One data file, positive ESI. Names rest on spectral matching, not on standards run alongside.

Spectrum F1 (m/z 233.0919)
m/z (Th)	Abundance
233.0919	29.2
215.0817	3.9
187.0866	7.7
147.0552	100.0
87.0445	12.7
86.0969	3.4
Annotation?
Ion C12H13N2O3+, likely [M+H]+ of C12H12N2O3; structure open. Class: Diazanaphthalenes. Elutes at 8.8 min.
Annotated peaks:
m/z 233.0919 precursor
m/z 187.0866 C11H11N2O+
m/z 147.0552 C8H7N2O+
m/z 87.0445 C4H7O2+
Structure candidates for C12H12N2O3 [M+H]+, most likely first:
0.48 4-(4-oxoquinazolin-3-yl)butanoic acid, O=C(O)CCCn1cnc2ccccc2c1=O
0.07 Oxabetrinil, N#CC(=NOCC1OCCO1)c1ccccc1
0.45 none of these

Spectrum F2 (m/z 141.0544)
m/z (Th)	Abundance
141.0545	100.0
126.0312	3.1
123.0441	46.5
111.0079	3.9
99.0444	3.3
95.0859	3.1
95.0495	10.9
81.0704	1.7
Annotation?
Ion C7H9O3+, likely [M+H]+ of C7H8O3; structure open. Elutes at 8.6 min.
Annotated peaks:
m/z 141.0545 precursor
m/z 123.0441 C7H7O2+
m/z 111.0079 C5H3O3+
m/z 99.0444 C5H7O2+
m/z 95.0495 C6H7O+
Structure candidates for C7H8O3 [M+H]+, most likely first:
0.07 2-(2-oxopropyl)-2H-furan-5-one, CC(=O)CC1C=CC(=O)O1
0.05 4-(2-oxopropyl)-2H-furan-5-one, CC(=O)CC1=CCOC1=O
0.04 1-acetyl-3-oxabicyclo[3.1.0]hexan-2-one, CC(=O)C12CC1COC2=O
0.03 5-acetyl-5-methylfuran-2-one, CC(=O)C1(C)C=CC(=O)O1
0.03 4-acetyl-2,3-dihydropyran-6-one, CC(=O)C1=CC(=O)OCC1
0.78 none of these

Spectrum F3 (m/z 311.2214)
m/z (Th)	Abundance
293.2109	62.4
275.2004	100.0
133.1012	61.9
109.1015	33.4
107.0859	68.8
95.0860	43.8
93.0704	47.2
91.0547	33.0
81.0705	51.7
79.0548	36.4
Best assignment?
Ion formula C18H31O4+; adduct and structure open. Class: Fatty Acyls. Elutes at 10.1 min.
Annotated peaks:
m/z 293.2109 C18H29O3+
m/z 275.2004 C18H27O2+
m/z 133.1012 C10H13+
m/z 109.1015 C8H13+
m/z 107.0859 C8H11+
m/z 95.0860 C7H11+
m/z 93.0704 C7H9+
m/z 91.0547 C7H7+
m/z 81.0705 C6H9+
m/z 79.0548 C6H7+

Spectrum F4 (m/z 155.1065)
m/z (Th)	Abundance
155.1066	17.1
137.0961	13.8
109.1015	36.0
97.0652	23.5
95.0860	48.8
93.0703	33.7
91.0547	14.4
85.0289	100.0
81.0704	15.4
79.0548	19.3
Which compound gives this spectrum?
Ion C9H15O2+, likely [M+H]+ of C9H14O2; structure open. Elutes at 8.0 min.
Annotated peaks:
m/z 155.1066 precursor
m/z 137.0961 C9H13O+
m/z 109.1015 C8H13+
m/z 97.0652 C6H9O+
m/z 95.0860 C7H11+
m/z 93.0703 C7H9+
m/z 91.0547 C7H7+
m/z 85.0289 C4H5O2+
m/z 81.0704 C6H9+
m/z 79.0548 C6H7+
Structure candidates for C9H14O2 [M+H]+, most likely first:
0.07 5-pent-1-enyloxolan-2-one, CCCC=CC1CCC(=O)O1
0.04 5-(3-methylbut-1-enyl)oxolan-2-one, CC(C)C=CC1CCC(=O)O1
0.89 none of these

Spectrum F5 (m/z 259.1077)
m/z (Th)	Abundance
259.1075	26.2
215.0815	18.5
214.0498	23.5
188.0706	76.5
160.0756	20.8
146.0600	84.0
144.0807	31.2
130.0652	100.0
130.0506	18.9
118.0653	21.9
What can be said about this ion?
Ion formula C14H15N2O3+; adduct and structure open. Elutes at 10.0 min.
Annotated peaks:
m/z 259.1075 precursor
m/z 215.0815 C12H11N2O2+
m/z 214.0498 C12H8NO3+
m/z 188.0706 C11H10NO2+
m/z 160.0756 C10H10NO+
m/z 146.0600 C9H8NO+
m/z 144.0807 C10H10N+
m/z 130.0652 C9H8N+
m/z 130.0506 C5H8NO3+
m/z 118.0653 C8H8N+

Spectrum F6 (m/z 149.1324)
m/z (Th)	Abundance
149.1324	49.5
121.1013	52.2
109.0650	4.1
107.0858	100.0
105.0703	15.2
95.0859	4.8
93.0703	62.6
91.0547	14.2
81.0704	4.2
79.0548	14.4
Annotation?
Ion formula C11H17+; adduct and structure open. Elutes at 9.6 min.
Annotated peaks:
m/z 149.1324 precursor
m/z 121.1013 C9H13+
m/z 107.0858 C8H11+
m/z 105.0703 C8H9+
m/z 95.0859 C7H11+
m/z 93.0703 C7H9+
m/z 91.0547 C7H7+
m/z 81.0704 C6H9+
m/z 79.0548 C6H7+

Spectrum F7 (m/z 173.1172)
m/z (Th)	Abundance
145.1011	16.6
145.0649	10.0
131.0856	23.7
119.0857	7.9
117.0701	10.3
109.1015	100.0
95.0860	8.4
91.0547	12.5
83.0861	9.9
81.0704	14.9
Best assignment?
Ion C9H17O3+, likely [M+H]+ of C9H16O3; structure open. Elutes at 9.9 min.
Annotated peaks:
m/z 119.0857 C9H11+
m/z 109.1015 C8H13+
m/z 95.0860 C7H11+
m/z 91.0547 C7H7+
m/z 83.0861 C6H11+
m/z 81.0704 C6H9+
Structure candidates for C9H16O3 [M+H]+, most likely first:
0.07 FA 9:1+1O, O=CCCCCCCCC(=O)O
0.03 8-oxo-nonanoic acid, CC(=O)CCCCCCC(=O)O
0.90 none of these

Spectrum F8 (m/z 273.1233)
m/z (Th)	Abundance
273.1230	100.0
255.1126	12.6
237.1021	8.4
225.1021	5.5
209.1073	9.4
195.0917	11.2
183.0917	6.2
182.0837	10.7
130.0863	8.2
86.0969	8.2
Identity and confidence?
Ion C15H17N2O3+, likely [M+H]+ of C15H16N2O3; structure open. Elutes at 7.8 min.
Annotated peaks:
m/z 273.1230 precursor
m/z 255.1126 C15H15N2O2+
m/z 237.1021 C15H13N2O+
m/z 225.1021 C14H13N2O+
m/z 209.1073 C14H13N2+
m/z 195.0917 C13H11N2+
m/z 183.0917 C12H11N2+
m/z 182.0837 C12H10N2+•
m/z 130.0863 C6H12NO2+
m/z 86.0969 C5H12N+
Structure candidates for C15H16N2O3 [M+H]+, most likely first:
0.19 OCC(O)C(O)Cc1nccc2c1[nH]c1ccccc12 (in silico)
0.05 4-(9H-Pyrido[3,4-b]indol-1-yl)-1,2,4-butanetriol, OCC(O)CC(O)c1nccc2c1[nH]c1ccccc12
0.76 none of these

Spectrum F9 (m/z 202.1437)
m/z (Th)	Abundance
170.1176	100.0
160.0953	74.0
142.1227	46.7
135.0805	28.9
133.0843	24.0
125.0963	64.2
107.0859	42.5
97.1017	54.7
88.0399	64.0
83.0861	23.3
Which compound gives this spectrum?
Ion C10H20NO3+, likely [M+H]+ of C10H19NO3; structure open. Class: Fatty Acyls. Elutes at 9.3 min.
Annotated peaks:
m/z 170.1176 C9H16NO2+
m/z 142.1227 C8H16NO+
m/z 135.0805 C9H11O+
m/z 125.0963 C8H13O+
m/z 107.0859 C8H11+
m/z 97.1017 C7H13+
m/z 88.0399 C3H6NO2+
m/z 83.0861 C6H11+
Structure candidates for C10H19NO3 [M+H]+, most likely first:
0.42 methyl 9-amino-9-oxononanoate, COC(=O)CCCCCCCC(N)=O
0.03 10-amino-10-oxodecanoic acid, NC(=O)CCCCCCCCC(=O)O
0.03 8-amino-3,6-dimethyl-8-oxooctanoic acid, CC(CCC(C)CC(=O)O)CC(N)=O
0.52 none of these

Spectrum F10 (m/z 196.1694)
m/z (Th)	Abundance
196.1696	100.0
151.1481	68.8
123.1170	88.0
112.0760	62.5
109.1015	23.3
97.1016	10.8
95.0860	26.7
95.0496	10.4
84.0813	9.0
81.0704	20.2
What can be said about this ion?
Ion formula C12H22NO+; adduct and structure open. Elutes at 9.6 min.
Annotated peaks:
m/z 196.1696 precursor
m/z 151.1481 C11H19+
m/z 123.1170 C9H15+
m/z 112.0760 C6H10NO+
m/z 109.1015 C8H13+
m/z 97.1016 C7H13+
m/z 95.0860 C7H11+
m/z 95.0496 C6H7O+
m/z 84.0813 C5H10N+
m/z 81.0704 C6H9+

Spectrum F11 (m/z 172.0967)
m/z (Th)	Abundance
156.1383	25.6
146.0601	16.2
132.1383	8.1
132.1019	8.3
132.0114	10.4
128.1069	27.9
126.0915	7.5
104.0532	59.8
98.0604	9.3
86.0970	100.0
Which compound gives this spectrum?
Ion formula C8H14NO3+; adduct and structure open. Elutes at 8.7 min.
Annotated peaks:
m/z 128.1069 C7H14NO+
m/z 126.0915 C7H12NO+
m/z 98.0604 C5H8NO+
m/z 86.0970 C5H12N+

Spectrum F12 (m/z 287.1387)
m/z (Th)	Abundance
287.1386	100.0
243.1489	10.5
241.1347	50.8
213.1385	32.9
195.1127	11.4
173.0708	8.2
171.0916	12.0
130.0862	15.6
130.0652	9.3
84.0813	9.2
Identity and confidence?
Ion C16H19N2O3+, likely [M+H]+ of C16H18N2O3; structure open. Class: Carboxylic acids and derivatives. Elutes at 9.7 min.
Annotated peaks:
m/z 287.1386 precursor
m/z 243.1489 C15H19N2O+
m/z 241.1347 C15H17N2O+
m/z 213.1385 C14H17N2+
m/z 195.1127 C10H15N2O2+
m/z 173.0708 C10H9N2O+
m/z 171.0916 C11H11N2+
m/z 130.0862 C6H12NO2+
m/z 130.0652 C9H8N+
m/z 84.0813 C5H10N+
Structure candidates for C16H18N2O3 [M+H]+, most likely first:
0.07 4-methyl-2-(quinoline-4-carbonylamino)pentanoic acid, CC(C)CC(NC(=O)c1ccnc2ccccc12)C(=O)O
0.03 3-methyl-2-(quinoline-4-carbonylamino)pentanoic acid, CCC(C)C(NC(=O)c1ccnc2ccccc12)C(=O)O
0.90 none of these

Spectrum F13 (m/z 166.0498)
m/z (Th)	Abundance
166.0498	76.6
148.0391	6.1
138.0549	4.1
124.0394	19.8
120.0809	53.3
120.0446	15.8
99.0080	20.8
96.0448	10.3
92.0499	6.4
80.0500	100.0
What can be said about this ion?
Ion formula C8H8NO3+; adduct and structure open. Elutes at 10.0 min.
Annotated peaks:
m/z 166.0498 precursor
m/z 148.0391 C8H6NO2+
m/z 138.0549 C7H8NO2+
m/z 124.0394 C6H6NO2+
m/z 120.0446 C7H6NO+
m/z 99.0080 C4H3O3+
m/z 96.0448 C5H6NO+
m/z 92.0499 C6H6N+
m/z 80.0500 C5H6N+
Structure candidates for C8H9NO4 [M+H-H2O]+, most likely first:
0.34 2-pyrrol-1-ylbutanedioic acid, O=C(O)CC(C(=O)O)n1cccc1
0.66 none of these

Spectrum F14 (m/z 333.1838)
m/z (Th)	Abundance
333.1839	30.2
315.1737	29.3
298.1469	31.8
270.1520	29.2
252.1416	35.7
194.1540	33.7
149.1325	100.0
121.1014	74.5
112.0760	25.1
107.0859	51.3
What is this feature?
Ion C15H29N2O4S+, likely [M+H]+ of C15H28N2O4S; structure open. Class: Carboxylic acids and derivatives. Elutes at 8.4 min.
Annotated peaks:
m/z 333.1839 precursor
m/z 315.1737 C15H27N2O3S+
m/z 298.1469 C15H24NO3S+
m/z 270.1520 C14H24NO2S+
m/z 252.1416 C14H22NOS+
m/z 194.1540 C12H20NO+
m/z 149.1325 C11H17+
m/z 121.1014 C9H13+
m/z 112.0760 C6H10NO+
m/z 107.0859 C8H11+

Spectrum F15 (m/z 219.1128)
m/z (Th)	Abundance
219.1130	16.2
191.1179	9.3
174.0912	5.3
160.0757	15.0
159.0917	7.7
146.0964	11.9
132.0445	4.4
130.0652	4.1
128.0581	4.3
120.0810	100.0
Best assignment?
Ion C12H15N2O2+, likely [M+H]+ of C12H14N2O2; structure open. Class: Carboxylic acids and derivatives. Elutes at 8.4 min.
Annotated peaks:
m/z 219.1130 precursor
m/z 191.1179 C11H15N2O+
m/z 174.0912 C11H12NO+
m/z 160.0757 C10H10NO+
m/z 159.0917 C10H11N2+
m/z 146.0964 C10H12N+
m/z 132.0445 C8H6NO+
m/z 130.0652 C9H8N+
m/z 120.0810 C8H10N+
Structure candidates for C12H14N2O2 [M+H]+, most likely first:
0.45 Cyclo(L-Phe-Ala), CC1NC(=O)C(Cc2ccccc2)NC1=O
0.55 none of these

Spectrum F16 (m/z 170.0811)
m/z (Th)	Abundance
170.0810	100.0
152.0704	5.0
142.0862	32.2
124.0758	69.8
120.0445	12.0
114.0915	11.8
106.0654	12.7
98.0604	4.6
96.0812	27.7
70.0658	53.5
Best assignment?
Ion formula C8H12NO3+; adduct and structure open. Elutes at 8.3 min.
Annotated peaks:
m/z 170.0810 precursor
m/z 152.0704 C8H10NO2+
m/z 142.0862 C7H12NO2+
m/z 124.0758 C7H10NO+
m/z 120.0445 C7H6NO+
m/z 114.0915 C6H12NO+
m/z 106.0654 C7H8N+
m/z 98.0604 C5H8NO+
m/z 96.0812 C6H10N+
m/z 70.0658 C4H8N+
Structure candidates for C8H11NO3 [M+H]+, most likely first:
0.13 CC1OC(=O)C2CCCN2C1=O
0.87 none of these

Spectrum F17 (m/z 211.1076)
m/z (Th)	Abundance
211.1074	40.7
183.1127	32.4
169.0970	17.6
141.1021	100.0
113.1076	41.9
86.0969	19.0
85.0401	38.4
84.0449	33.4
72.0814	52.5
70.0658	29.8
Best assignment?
Ion formula C10H15N2O3+; adduct and structure open. Class: Carboxylic acids and derivatives. Elutes at 7.4 min.
Annotated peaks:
m/z 211.1074 precursor
m/z 183.1127 C9H15N2O2+
m/z 169.0970 C8H13N2O2+
m/z 141.1021 C7H13N2O+
m/z 113.1076 C6H13N2+
m/z 86.0969 C5H12N+
m/z 85.0401 C3H5N2O+
m/z 84.0449 C4H6NO+
m/z 72.0814 C4H10N+
m/z 70.0658 C4H8N+

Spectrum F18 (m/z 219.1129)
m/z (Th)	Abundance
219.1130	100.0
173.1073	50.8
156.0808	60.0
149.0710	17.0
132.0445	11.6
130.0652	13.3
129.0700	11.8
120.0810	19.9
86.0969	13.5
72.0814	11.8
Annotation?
Ion C12H15N2O2+, likely [M+H]+ of C12H14N2O2; structure open. Elutes at 7.8 min.
Annotated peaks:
m/z 219.1130 precursor
m/z 173.1073 C11H13N2+
m/z 156.0808 C11H10N+
m/z 149.0710 C8H9N2O+
m/z 132.0445 C8H6NO+
m/z 130.0652 C9H8N+
m/z 129.0700 C10H9+
m/z 120.0810 C8H10N+
m/z 72.0814 C4H10N+

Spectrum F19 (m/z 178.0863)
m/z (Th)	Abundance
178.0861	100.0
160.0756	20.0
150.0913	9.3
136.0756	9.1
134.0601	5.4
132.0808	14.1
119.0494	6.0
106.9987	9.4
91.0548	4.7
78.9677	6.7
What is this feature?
Ion formula C10H12NO2+; adduct and structure open. Elutes at 9.0 min.
Annotated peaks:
m/z 178.0861 precursor
m/z 160.0756 C10H10NO+
m/z 150.0913 C9H12NO+
m/z 136.0756 C8H10NO+
m/z 134.0601 C8H8NO+
m/z 132.0808 C9H10N+
m/z 119.0494 C8H7O+
m/z 91.0548 C7H7+

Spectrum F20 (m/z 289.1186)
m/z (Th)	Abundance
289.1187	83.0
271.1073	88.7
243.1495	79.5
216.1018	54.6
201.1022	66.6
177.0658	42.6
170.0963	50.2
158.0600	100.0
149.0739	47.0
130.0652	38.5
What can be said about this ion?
Ion C15H17N2O4+, likely [M+H]+ of C15H16N2O4; structure open. Elutes at 8.5 min.
Annotated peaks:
m/z 289.1187 precursor
m/z 271.1073 C15H15N2O3+
m/z 216.1018 C13H14NO2+
m/z 201.1022 C12H13N2O+
m/z 177.0658 C9H9N2O2+
m/z 170.0963 C12H12N+
m/z 158.0600 C10H8NO+
m/z 130.0652 C9H8N+

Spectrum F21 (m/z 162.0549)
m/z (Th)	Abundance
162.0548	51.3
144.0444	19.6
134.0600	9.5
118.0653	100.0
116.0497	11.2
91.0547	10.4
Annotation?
[M+H]+ of Indole-3-carboxylic acid (C9H7NO2); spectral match. O=C(O)c1c[nH]c2ccccc12. (Organoheterocyclic compounds / Indoles and derivatives). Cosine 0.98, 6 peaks. Elutes at 9.2 min.
Annotated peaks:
m/z 162.0548 precursor
m/z 144.0444 C9H6NO+
m/z 134.0600 C8H8NO+
m/z 118.0653 C8H8N+
m/z 116.0497 C8H6N+
m/z 91.0547 C7H7+

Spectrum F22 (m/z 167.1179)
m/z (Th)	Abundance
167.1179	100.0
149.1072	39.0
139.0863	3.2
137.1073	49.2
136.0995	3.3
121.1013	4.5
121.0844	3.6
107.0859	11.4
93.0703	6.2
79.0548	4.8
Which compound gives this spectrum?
Ion formula C9H15N2O+; adduct and structure open. Elutes at 8.5 min.
Annotated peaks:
m/z 167.1179 precursor
m/z 149.1072 C9H13N2+
m/z 139.0863 C7H11N2O+
m/z 137.1073 C8H13N2+
m/z 107.0859 C8H11+
m/z 93.0703 C7H9+
m/z 79.0548 C6H7+

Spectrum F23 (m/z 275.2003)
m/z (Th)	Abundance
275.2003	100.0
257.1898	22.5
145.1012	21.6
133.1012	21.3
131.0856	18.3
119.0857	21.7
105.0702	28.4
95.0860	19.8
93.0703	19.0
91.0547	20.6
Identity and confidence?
Formula only (level 4): ion C18H27O2+; adduct uncertain. Elutes at 10.0 min.
Annotated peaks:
m/z 275.2003 precursor
m/z 257.1898 C18H25O+
m/z 145.1012 C11H13+
m/z 133.1012 C10H13+
m/z 131.0856 C10H11+
m/z 119.0857 C9H11+
m/z 105.0702 C8H9+
m/z 95.0860 C7H11+
m/z 93.0703 C7H9+
m/z 91.0547 C7H7+

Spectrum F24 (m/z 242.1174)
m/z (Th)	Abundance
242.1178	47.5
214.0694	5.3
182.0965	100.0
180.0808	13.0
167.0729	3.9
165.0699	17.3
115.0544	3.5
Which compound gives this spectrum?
Ion formula C15H16NO2+; adduct and structure open. Elutes at 9.9 min.
Annotated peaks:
m/z 242.1178 precursor
m/z 182.0965 C13H12N+
m/z 180.0808 C13H10N+
m/z 165.0699 C13H9+

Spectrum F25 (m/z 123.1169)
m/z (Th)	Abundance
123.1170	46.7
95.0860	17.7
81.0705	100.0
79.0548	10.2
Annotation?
Ion formula C9H15+; adduct and structure open. Elutes at 9.6 min.
Annotated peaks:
m/z 123.1170 precursor
m/z 95.0860 C7H11+
m/z 81.0705 C6H9+
m/z 79.0548 C6H7+

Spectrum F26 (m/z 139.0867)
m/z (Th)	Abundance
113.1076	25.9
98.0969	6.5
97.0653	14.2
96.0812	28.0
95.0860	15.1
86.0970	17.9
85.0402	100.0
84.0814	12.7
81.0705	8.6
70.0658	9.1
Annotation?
Ion formula C7H11N2O+; adduct and structure open. Elutes at 7.6 min.
Annotated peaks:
m/z 97.0653 C6H9O+
m/z 96.0812 C6H10N+
m/z 85.0402 C3H5N2O+
m/z 84.0814 C5H10N+
m/z 81.0705 C6H9+
m/z 70.0658 C4H8N+

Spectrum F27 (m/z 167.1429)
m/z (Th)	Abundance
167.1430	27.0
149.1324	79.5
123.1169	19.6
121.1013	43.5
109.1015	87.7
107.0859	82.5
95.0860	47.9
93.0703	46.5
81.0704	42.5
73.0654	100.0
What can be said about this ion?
Ion formula C11H19O+; adduct and structure open. Elutes at 9.6 min.
Annotated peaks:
m/z 167.1430 precursor
m/z 149.1324 C11H17+
m/z 123.1169 C9H15+
m/z 121.1013 C9H13+
m/z 109.1015 C8H13+
m/z 107.0859 C8H11+
m/z 95.0860 C7H11+
m/z 93.0703 C7H9+
m/z 81.0704 C6H9+
m/z 73.0654 C4H9O+

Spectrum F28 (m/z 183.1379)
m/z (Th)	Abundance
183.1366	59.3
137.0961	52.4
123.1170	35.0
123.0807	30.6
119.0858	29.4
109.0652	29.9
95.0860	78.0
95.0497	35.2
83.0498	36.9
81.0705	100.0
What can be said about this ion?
Ion formula C11H19O2+; adduct and structure open. Elutes at 10.1 min.
Annotated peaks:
m/z 183.1366 precursor
m/z 137.0961 C9H13O+
m/z 123.1170 C9H15+
m/z 123.0807 C8H11O+
m/z 119.0858 C9H11+
m/z 109.0652 C7H9O+
m/z 95.0860 C7H11+
m/z 95.0497 C6H7O+
m/z 83.0498 C5H7O+
m/z 81.0705 C6H9+

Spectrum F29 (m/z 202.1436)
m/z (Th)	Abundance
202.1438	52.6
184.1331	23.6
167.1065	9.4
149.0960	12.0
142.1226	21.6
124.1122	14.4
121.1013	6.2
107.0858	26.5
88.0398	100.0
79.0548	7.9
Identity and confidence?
Ion C10H20NO3+, likely [M+H]+ of C10H19NO3; structure open. Elutes at 7.6 min.
Annotated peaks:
m/z 202.1438 precursor
m/z 184.1331 C10H18NO2+
m/z 167.1065 C10H15O2+
m/z 149.0960 C10H13O+
m/z 142.1226 C8H16NO+
m/z 124.1122 C8H14N+
m/z 121.1013 C9H13+
m/z 107.0858 C8H11+
m/z 88.0398 C3H6NO2+
m/z 79.0548 C6H7+

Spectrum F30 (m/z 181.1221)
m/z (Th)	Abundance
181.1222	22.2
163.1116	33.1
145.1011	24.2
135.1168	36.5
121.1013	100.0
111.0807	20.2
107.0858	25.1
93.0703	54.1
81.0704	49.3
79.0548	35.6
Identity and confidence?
Ion formula C11H17O2+; adduct and structure open. Elutes at 9.1 min.
Annotated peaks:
m/z 181.1222 precursor
m/z 163.1116 C11H15O+
m/z 145.1011 C11H13+
m/z 135.1168 C10H15+
m/z 121.1013 C9H13+
m/z 111.0807 C7H11O+
m/z 107.0858 C8H11+
m/z 93.0703 C7H9+
m/z 81.0704 C6H9+
m/z 79.0548 C6H7+

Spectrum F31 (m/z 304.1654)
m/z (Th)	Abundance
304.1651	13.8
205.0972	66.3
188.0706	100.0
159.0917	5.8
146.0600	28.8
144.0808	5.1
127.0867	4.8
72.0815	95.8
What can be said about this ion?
C16H21N3O3, seen as [M+H]+. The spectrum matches Val-trp, CC(C)C(N)C(=O)NC(Cc1c[nH]c2ccccc12)C(=O)O (MSI level 2). Belongs to Carboxylic acids and derivatives. Elutes at 7.9 min.
Annotated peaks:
m/z 304.1651 precursor
m/z 205.0972 C11H13N2O2+
m/z 188.0706 C11H10NO2+
m/z 159.0917 C10H11N2+ tryptophan immonium
m/z 146.0600 C9H8NO+
m/z 144.0808 C10H10N+
m/z 127.0867 C6H11N2O+
m/z 72.0815 C4H10N+ valine immonium

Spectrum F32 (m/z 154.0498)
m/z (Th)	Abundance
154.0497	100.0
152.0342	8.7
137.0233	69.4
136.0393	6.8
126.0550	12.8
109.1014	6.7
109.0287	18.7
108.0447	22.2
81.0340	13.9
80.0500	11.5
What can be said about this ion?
Ion formula C7H8NO3+; adduct and structure open. Elutes at 10.1 min.
Annotated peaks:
m/z 154.0497 precursor
m/z 137.0233 C7H5O3+
m/z 136.0393 C7H6NO2+
m/z 126.0550 C6H8NO2+
m/z 109.0287 C6H5O2+
m/z 108.0447 C6H6NO+
m/z 81.0340 C5H5O+
m/z 80.0500 C5H6N+

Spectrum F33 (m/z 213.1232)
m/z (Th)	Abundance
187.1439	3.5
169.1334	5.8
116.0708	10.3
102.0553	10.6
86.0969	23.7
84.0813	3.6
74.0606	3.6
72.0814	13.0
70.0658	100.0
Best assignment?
Ion C10H17N2O3+, likely [M+H]+ of C10H16N2O3; structure open. Class: Carboxylic acids and derivatives. Elutes at 8.1 min.
Annotated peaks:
m/z 169.1334 C9H17N2O+
m/z 116.0708 C5H10NO2+
m/z 102.0553 C4H8NO2+
m/z 86.0969 C5H12N+
m/z 72.0814 C4H10N+
m/z 70.0658 C4H8N+
Structure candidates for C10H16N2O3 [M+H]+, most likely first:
0.35 Pro-Pro, O=C(O)C1CCCN1C(=O)C1CCCN1
0.65 none of these

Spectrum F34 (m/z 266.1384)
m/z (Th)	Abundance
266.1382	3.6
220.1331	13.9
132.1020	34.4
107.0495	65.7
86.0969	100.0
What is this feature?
Ion formula C14H20NO4+; adduct and structure open. Class: Carboxylic acids and derivatives. Elutes at 10.0 min.
Annotated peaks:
m/z 266.1382 precursor
m/z 220.1331 C13H18NO2+
m/z 132.1020 C6H14NO2+
m/z 107.0495 C7H7O+
m/z 86.0969 C5H12N+

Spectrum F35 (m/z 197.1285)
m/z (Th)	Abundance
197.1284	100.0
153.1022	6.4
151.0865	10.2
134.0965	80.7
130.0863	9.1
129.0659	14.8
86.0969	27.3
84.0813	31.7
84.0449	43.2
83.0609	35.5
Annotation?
Ion formula C10H17N2O2+; adduct and structure open. Elutes at 7.8 min.
Annotated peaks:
m/z 197.1284 precursor
m/z 153.1022 C8H13N2O+
m/z 151.0865 C8H11N2O+
m/z 134.0965 C9H12N+
m/z 130.0863 C6H12NO2+
m/z 129.0659 C5H9N2O2+
m/z 86.0969 C5H12N+
m/z 84.0813 C5H10N+
m/z 84.0449 C4H6NO+
m/z 83.0609 C4H7N2+
Structure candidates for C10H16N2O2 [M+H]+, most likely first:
0.18 alpha-Amino-1H-pyrrole-1-hexanoic acid, NC(CCCCn1cccc1)C(=O)O
0.04 Amyclenomycin, NC1C=CC(CCC(N)C(=O)O)C=C1
0.78 none of these

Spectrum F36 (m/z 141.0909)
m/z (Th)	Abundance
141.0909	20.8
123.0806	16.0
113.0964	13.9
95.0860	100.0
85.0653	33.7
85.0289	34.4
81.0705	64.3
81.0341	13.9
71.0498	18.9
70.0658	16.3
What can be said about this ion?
Level 4: C8H13O2+. Elutes at 9.3 min.
Annotated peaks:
m/z 141.0909 precursor
m/z 123.0806 C8H11O+
m/z 113.0964 C7H13O+
m/z 95.0860 C7H11+
m/z 85.0653 C5H9O+
m/z 85.0289 C4H5O2+
m/z 81.0705 C6H9+
m/z 81.0341 C5H5O+
m/z 71.0498 C4H7O+

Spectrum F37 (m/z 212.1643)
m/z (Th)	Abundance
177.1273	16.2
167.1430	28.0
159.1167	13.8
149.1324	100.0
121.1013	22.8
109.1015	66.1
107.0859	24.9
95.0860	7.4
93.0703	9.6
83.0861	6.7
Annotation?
Ion formula C12H22NO2+; adduct and structure open. Elutes at 9.6 min.
Annotated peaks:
m/z 177.1273 C12H17O+
m/z 167.1430 C11H19O+
m/z 159.1167 C12H15+
m/z 149.1324 C11H17+
m/z 121.1013 C9H13+
m/z 109.1015 C8H13+
m/z 107.0859 C8H11+
m/z 95.0860 C7H11+
m/z 93.0703 C7H9+
m/z 83.0861 C6H11+

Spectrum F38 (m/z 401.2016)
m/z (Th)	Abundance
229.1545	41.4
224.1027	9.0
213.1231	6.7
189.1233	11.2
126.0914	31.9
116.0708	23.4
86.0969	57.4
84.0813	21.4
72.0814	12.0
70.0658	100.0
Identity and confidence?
Ion C17H29N4O7+, likely [M+H]+ of C17H28N4O7; structure open. Elutes at 8.1 min.
Annotated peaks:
m/z 229.1545 C11H21N2O3+
m/z 224.1027 C10H14N3O3+
m/z 213.1231 C10H17N2O3+
m/z 189.1233 C8H17N2O3+
m/z 126.0914 C7H12NO+
m/z 116.0708 C5H10NO2+
m/z 86.0969 C5H12N+
m/z 84.0813 C5H10N+
m/z 72.0814 C4H10N+
m/z 70.0658 C4H8N+

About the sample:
Study organism: Streptomyces
Instrument: Q Exactive
Extract: methanol
Genotype: wild type
Medium: SY
Study: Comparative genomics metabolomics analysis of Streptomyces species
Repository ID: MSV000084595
